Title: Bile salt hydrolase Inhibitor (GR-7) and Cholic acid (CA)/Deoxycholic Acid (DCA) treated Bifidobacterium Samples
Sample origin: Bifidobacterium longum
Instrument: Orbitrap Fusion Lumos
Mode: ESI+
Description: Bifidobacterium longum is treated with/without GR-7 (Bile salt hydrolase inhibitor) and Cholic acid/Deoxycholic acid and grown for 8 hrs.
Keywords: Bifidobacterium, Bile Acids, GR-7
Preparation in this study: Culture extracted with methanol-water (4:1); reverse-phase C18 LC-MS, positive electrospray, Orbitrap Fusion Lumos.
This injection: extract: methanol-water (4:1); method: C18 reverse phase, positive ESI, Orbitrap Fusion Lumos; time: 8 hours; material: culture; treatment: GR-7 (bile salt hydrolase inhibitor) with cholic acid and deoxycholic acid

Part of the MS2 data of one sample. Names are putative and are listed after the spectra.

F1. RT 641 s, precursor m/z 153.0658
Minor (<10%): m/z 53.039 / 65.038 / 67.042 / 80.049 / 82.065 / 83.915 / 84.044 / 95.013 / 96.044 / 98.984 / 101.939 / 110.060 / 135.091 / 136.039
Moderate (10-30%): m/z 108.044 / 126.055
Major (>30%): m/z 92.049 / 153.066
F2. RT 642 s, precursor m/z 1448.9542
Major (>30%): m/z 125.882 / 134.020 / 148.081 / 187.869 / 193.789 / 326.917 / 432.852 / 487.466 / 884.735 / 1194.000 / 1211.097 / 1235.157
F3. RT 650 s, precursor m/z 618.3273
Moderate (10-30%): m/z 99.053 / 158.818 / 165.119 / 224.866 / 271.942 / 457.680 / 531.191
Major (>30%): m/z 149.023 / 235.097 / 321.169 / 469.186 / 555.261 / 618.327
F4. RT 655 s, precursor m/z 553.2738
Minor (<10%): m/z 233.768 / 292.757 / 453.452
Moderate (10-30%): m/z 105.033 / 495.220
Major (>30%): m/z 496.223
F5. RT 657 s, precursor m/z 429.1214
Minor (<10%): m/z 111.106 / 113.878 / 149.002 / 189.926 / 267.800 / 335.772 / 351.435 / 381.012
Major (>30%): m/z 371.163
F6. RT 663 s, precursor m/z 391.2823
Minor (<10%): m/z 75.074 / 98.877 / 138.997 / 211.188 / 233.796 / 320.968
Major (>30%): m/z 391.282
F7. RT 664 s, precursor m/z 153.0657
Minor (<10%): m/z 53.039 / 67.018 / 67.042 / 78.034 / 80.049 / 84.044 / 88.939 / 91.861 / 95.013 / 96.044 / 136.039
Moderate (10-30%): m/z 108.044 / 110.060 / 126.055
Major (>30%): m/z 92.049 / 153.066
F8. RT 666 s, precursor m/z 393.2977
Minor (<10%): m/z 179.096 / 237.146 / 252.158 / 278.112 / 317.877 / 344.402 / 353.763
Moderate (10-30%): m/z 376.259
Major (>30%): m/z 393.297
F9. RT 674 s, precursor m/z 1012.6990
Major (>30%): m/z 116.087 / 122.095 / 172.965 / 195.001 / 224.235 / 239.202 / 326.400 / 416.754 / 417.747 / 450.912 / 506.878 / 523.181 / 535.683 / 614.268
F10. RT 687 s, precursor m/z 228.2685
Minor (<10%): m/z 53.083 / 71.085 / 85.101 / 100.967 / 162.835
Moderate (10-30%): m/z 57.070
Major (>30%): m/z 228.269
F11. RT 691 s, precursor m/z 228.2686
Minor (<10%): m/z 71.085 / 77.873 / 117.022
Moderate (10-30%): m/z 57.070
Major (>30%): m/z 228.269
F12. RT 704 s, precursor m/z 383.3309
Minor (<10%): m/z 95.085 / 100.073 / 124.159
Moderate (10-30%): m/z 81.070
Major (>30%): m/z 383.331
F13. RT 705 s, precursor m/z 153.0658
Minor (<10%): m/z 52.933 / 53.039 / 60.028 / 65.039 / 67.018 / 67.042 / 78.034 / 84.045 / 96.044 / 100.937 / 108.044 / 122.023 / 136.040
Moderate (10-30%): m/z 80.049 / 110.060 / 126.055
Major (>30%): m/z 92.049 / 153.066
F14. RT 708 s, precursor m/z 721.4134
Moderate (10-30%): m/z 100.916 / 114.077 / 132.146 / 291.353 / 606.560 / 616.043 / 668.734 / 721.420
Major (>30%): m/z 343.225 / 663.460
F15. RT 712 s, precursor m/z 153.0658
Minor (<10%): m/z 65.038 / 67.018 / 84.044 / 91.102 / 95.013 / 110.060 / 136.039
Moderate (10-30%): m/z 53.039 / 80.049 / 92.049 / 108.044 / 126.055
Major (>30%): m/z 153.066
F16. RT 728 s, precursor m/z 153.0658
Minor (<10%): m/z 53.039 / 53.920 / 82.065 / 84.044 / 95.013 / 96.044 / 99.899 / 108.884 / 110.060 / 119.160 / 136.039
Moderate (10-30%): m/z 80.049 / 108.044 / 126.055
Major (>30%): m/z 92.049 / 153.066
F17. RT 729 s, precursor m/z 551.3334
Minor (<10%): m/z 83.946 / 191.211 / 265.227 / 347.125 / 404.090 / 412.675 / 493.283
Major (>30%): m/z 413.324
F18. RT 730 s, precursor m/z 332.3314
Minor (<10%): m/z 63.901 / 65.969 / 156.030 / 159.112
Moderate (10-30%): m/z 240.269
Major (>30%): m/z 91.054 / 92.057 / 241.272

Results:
F1 (153.0658): Level 3: C7H8N2O2 | [M+H]+ | Cn1ccc(=O)c(C(=N)O)c1 or isomer Ambiguous: N1-Methyl-2-pyridone-5-carboxamide (Cn1cc(C(=N)O)ccc1=O) fits too. Belongs to Organoheterocyclic compounds > Pyridines and derivatives.
Fragment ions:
  53.039 = C4H5+ (C3H4N2O2 lost)
  80.049 = C5H6N+ (C2H3NO2 lost)
  84.044 = C4H6NO+ (C3H3NO lost)
  92.049 = C6H6N+ (CH3NO2 lost)
  95.013 = C5H3O2+ (C2H6N2 lost)
  108.044 = C6H6NO+ (CH3NO lost)
  136.039 = C7H6NO2+ (NH3 lost)
  153.066 = precursor
F2 (1448.9542): No confident match or formula.
F3 (618.3273): Unknown.
F4 (553.2738): Not annotated.
F5 (429.1214): Unknown.
F6 (391.2823): Unknown.
F7 (153.0657): [M+H]+ of C7H8N2O2; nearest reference Cn1ccc(=O)c(C(=N)O)c1, or a close isomer. Compound class: Organoheterocyclic compounds > Pyridines and derivatives.
Fragment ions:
  53.039 = C4H5+ (C3H4N2O2 lost)
  67.018 = C4H3O+ (C3H6N2O lost)
  78.034 = C5H4N+ (C2H5NO2 lost)
  80.049 = C5H6N+ (C2H3NO2 lost)
  84.044 = C4H6NO+ (C3H3NO lost)
  92.049 = C6H6N+ (CH3NO2 lost)
  95.013 = C5H3O2+ (C2H6N2 lost)
  108.044 = C6H6NO+ (CH3NO lost)
  136.039 = C7H6NO2+ (NH3 lost)
  153.066 = precursor
F8 (393.2977): Unassigned.
F9 (1012.6990): Not annotated.
F10 (228.2685): Composition C15H34N+; not identified further. Class: Organonitrogen compounds.
Fragment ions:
  57.070 = C4H9+ (C11H25N lost)
  71.085 = C5H11+ (C10H23N lost)
  85.101 = C6H13+ (C9H21N lost)
  228.269 = precursor
F11 (228.2686): Composition C15H34N+; not identified further. Class: Organonitrogen compounds.
Fragment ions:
  57.070 = C4H9+ (C11H25N lost)
  71.085 = C5H11+ (C10H23N lost)
  228.269 = precursor
F12 (383.3309): Composition C27H43O+; not identified further. Class: Steroids and steroid derivatives.
Fragment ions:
  81.070 = C6H9+
  95.085 = C7H11+
  383.331 = precursor
Ranked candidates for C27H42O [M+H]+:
  3,5-cholestadien-7-one, CC(C)CCCC(C)C1CCC2C3C(=O)C=C4C=CCCC4(C)C3CCC12C 0.48
  CC(C)CCCC(C)C1CCC2C3C(C=O)=C4C=CCCC4(C)C3CCC12C 0.12
  CC(C)CCCC(C)C1CCC2C3CC=C4C(=O)C=CCC4(C)C3CCC12C 0.03
  none of these 0.37
F13 (153.0658): [M+H]+ of C7H8N2O2: N1-Methyl-2-pyridone-5-carboxamide, Cn1cc(C(N)=O)ccc1=O, or an isomer much like it. Class: Pyridines and derivatives.
Fragment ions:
  53.039 = C4H5+ (C3H4N2O2 lost)
  65.039 = C5H5+ (C2H4N2O2 lost)
  67.018 = C4H3O+ (C3H6N2O lost)
  78.034 = C5H4N+ (C2H5NO2 lost)
  80.049 = C5H6N+ (C2H3NO2 lost)
  84.045 = C4H6NO+ (C3H3NO lost)
  92.049 = C6H6N+ (CH3NO2 lost)
  96.044 = C5H6NO+ (C2H3NO lost)
  108.044 = C6H6NO+ (CH3NO lost)
  110.060 = C6H8NO+ (HNCO lost)
  122.023 = C6H4NO2+ (CH5N lost)
  126.055 = C6H8NO2+ (HCN lost)
  136.040 = C7H6NO2+ (NH3 lost)
  153.066 = precursor
Ranked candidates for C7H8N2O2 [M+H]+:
  N1-Methyl-2-pyridone-5-carboxamide, Cn1cc(C(N)=O)ccc1=O 0.48
  none of these 0.52
F14 (721.4134): Not annotated.
F15 (153.0658): C7H8N2O2, [M+H]+: C(=N)(O)c1cn(C)ccc1=O or an isomer (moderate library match). Class: Organoheterocyclic compounds > Pyridines and derivatives.
Fragment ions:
  53.039 = C4H5+ (C3H4N2O2 lost)
  67.018 = C4H3O+ (C3H6N2O lost)
  80.049 = C5H6N+ (C2H3NO2 lost)
  84.044 = C4H6NO+ (C3H3NO lost)
  92.049 = C6H6N+ (CH3NO2 lost)
  95.013 = C5H3O2+ (C2H6N2 lost)
  108.044 = C6H6NO+ (CH3NO lost)
  136.039 = C7H6NO2+ (NH3 lost)
  153.066 = precursor
F16 (153.0658): C7H8N2O2, [M+H]+: Cn1ccc(=O)c(C(=N)O)c1 or an isomer (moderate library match). Belongs to Organoheterocyclic compounds > Pyridines and derivatives.
Fragment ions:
  53.039 = C4H5+ (C3H4N2O2 lost)
  80.049 = C5H6N+ (C2H3NO2 lost)
  84.044 = C4H6NO+ (C3H3NO lost)
  92.049 = C6H6N+ (CH3NO2 lost)
  95.013 = C5H3O2+ (C2H6N2 lost)
  108.044 = C6H6NO+ (CH3NO lost)
  136.039 = C7H6NO2+ (NH3 lost)
  153.066 = precursor
F17 (551.3334): Unknown.
F18 (332.3314): [M]+ of C23H42N: Benzyl-dimethyl-tetradecylammonium, CCCCCCCCCCCCCC[N+](C)(C)Cc1ccccc1, or an isomer much like it. Class: Benzene and substituted derivatives.
Fragment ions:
  91.054 = C7H7+
  240.269 = C16H34N+ (C7H8 lost)
Ranked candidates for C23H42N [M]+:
  Benzyl-dimethyl-tetradecylammonium, CCCCCCCCCCCCCC[N+](C)(C)Cc1ccccc1 0.94
  none of these 0.06
